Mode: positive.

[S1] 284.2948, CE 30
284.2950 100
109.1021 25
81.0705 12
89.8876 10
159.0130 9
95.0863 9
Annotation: The ion is C18H38NO+. Confidence 0.99. Retention time: 46.1 min.
Peaks:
  284.2950 = precursor
  109.1021 = C8H13+
  95.0863 = C7H11+
  81.0705 = C6H9+

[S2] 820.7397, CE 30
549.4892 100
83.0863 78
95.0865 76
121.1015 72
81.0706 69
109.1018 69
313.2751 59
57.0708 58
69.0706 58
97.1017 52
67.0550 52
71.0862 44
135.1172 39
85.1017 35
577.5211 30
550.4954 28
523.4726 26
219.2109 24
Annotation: Ion C51H98NO6+, likely [M+NH4]+ of C51H94O6; structure open. Class: Glycerolipids. Confidence 0.95. Retention time: 46.4 min.
Peaks:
  577.5211 = C37H69O4+
  549.4892 = C35H65O4+
  523.4726 = C33H63O4+
  313.2751 = C19H37O3+
  219.2109 = C16H27+
  135.1172 = C10H15+
  121.1015 = C9H13+
  109.1018 = C8H13+
  97.1017 = C7H13+
  95.0865 = C7H11+
  85.1017 = C6H13+
  83.0863 = C6H11+
  81.0706 = C6H9+
  71.0862 = C5H11+
  69.0706 = C5H9+
  67.0550 = C5H7+
  57.0708 = C4H9+

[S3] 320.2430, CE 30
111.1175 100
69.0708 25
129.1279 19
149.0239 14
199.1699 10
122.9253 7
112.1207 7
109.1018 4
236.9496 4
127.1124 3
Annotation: Ion C16H34NO5+, likely [M+NH4]+ of C16H30O5; structure open. Confidence 0.95. Retention time: 46.3 min.
Peaks:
  199.1699 = C12H23O2+
  129.1279 = C8H17O+
  111.1175 = C8H15+
  109.1018 = C8H13+
  69.0708 = C5H9+

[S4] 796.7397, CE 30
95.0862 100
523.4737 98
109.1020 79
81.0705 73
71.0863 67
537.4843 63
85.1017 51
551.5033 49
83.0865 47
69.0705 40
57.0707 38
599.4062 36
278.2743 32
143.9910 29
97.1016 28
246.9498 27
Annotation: [M+NH4]+ of TG 46:0, C49H94O6 (rule-based lipid annotation). Retention time: 46.5 min.
Peaks:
  551.5033 = C35H67O4+
  523.4737 = C33H63O4+
  109.1020 = C8H13+
  97.1016 = C7H13+
  95.0862 = C7H11+
  85.1017 = C6H13+
  83.0865 = C6H11+
  81.0705 = C6H9+
  71.0863 = C5H11+
  69.0705 = C5H9+
  57.0707 = C4H9+

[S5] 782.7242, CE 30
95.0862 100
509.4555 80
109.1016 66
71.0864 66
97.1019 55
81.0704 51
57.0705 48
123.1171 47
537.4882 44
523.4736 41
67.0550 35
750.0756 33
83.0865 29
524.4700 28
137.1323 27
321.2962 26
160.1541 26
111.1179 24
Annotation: The ion is C48H96NO6+. Class: Glycerolipids. Confidence 1.00. Retention time: 46.0 min.
Peaks:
  537.4882 = C34H65O4+
  524.4700 = C32H62NO4+
  523.4736 = C33H63O4+
  137.1323 = C10H17+
  123.1171 = C9H15+
  111.1179 = C8H15+
  109.1016 = C8H13+
  97.1019 = C7H13+
  95.0862 = C7H11+
  83.0865 = C6H11+
  81.0704 = C6H9+
  71.0864 = C5H11+
  67.0550 = C5H7+
  57.0705 = C4H9+

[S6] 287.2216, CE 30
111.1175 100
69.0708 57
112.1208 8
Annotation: Level 2: 2,2,4-Trimethyl-1,3-pentadienol diisobutyrate | C16H30O4 | [M+H]+ | CC(C)C(=O)OCC(C)(C)C(OC(=O)C(C)C)C(C)C. Compound class: Organic acids and derivatives / Carboxylic acids and derivatives. Retention time: 46.1 min.
Peaks:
  111.1175 = C8H15+
  69.0708 = C5H9+

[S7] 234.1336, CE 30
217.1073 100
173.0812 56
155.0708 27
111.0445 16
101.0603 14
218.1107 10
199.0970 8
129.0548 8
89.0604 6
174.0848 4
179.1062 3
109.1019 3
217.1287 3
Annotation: The ion is C10H20NO5+. Confidence 1.00. Retention time: 46.4 min.
Peaks:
  217.1073 = C10H17O5+ (loss of NH3)
  199.0970 = C10H15O4+ (loss of H2O + NH3)
  173.0812 = C8H13O4+ (loss of C2H7NO)
  155.0708 = C8H11O3+ (loss of C2H9NO2)
  129.0548 = C6H9O3+
  111.0445 = C6H7O2+
  101.0603 = C5H9O2+
  89.0604 = C4H9O2+

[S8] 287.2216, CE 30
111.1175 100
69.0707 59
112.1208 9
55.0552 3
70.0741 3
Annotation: Level 2: 2,2,4-Trimethyl-1,3-pentadienol diisobutyrate | C16H30O4 | [M+H]+ | CC(C)C(=O)OCC(C)(C)C(OC(=O)C(C)C)C(C)C. Class: Carboxylic acids and derivatives. Retention time: 46.4 min.
Peaks:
  111.1175 = C8H15+
  69.0707 = C5H9+
  55.0552 = C4H7+

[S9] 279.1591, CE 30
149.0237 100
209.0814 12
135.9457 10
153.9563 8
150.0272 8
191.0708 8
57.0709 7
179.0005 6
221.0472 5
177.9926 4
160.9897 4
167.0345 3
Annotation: Ion C16H23O4+, likely [M+H]+ of C16H22O4; structure open. Class: Benzene and substituted derivatives. Confidence 1.00. Retention time: 46.4 min.
Possible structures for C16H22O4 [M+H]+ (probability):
  Dibutyl phthalate, CCCCOC(=O)c1ccccc1C(=O)OCCCC, p=0.30
  Diisobutyl phthalate, CC(C)COC(=O)c1ccccc1C(=O)OCC(C)C, p=0.09
  something else, p=0.61
Peaks:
  209.0814 = C11H13O4+ (loss of C5H10)
  191.0708 = C11H11O3+ (loss of C5H12O)
  149.0237 = C8H5O3+
  57.0709 = C4H9+

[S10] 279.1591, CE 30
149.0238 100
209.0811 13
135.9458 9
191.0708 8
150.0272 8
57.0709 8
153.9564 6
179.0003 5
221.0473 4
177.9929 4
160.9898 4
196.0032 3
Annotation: Ion C16H23O4+, likely [M+H]+ of C16H22O4; structure open. Class: Benzene and substituted derivatives. Confidence 1.00. Retention time: 46.1 min.
Possible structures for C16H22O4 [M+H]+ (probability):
  Dibutyl phthalate, CCCCOC(=O)c1ccccc1C(=O)OCCCC, p=0.30
  Diisobutyl phthalate, CC(C)COC(=O)c1ccccc1C(=O)OCC(C)C, p=0.09
  something else, p=0.61
Peaks:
  209.0811 = C11H13O4+ (loss of C5H10)
  191.0708 = C11H11O3+ (loss of C5H12O)
  149.0238 = C8H5O3+
  57.0709 = C4H9+

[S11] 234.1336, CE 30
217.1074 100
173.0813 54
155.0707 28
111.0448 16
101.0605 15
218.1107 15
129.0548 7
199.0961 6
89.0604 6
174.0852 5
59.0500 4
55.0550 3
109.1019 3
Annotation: The ion is C10H20NO5+. Confidence 1.00. Retention time: 46.1 min.
Peaks:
  217.1074 = C10H17O5+ (loss of NH3)
  199.0961 = C10H15O4+ (loss of H2O + NH3)
  173.0813 = C8H13O4+ (loss of C2H7NO)
  155.0707 = C8H11O3+ (loss of C2H9NO2)
  129.0548 = C6H9O3+
  111.0448 = C6H7O2+
  101.0605 = C5H9O2+
  89.0604 = C4H9O2+

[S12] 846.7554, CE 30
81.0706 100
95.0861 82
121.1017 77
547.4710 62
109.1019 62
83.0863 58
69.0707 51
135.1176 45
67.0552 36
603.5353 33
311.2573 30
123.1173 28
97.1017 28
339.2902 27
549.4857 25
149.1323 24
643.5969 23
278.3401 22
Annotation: triacylglycerol; TG 50:3; C53H96O6; [M+NH4]+. Sum composition; the individual chains are not resolved. Retention time: 46.6 min.
Peaks:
  603.5353 = C39H71O4+
  339.2902 = C21H39O3+
  149.1323 = C11H17+
  135.1176 = C10H15+
  123.1173 = C9H15+
  121.1017 = C9H13+
  109.1019 = C8H13+
  97.1017 = C7H13+
  95.0861 = C7H11+
  83.0863 = C6H11+
  81.0706 = C6H9+
  69.0707 = C5H9+
  67.0552 = C5H7+

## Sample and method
Study organism: Reticulitermes speratus
Instrument: Q Exactive
This injection: tissue: Primary king midgut content; isolate: PKMC_MT552; organism: Reticulitermes speratus; sex: male
Repository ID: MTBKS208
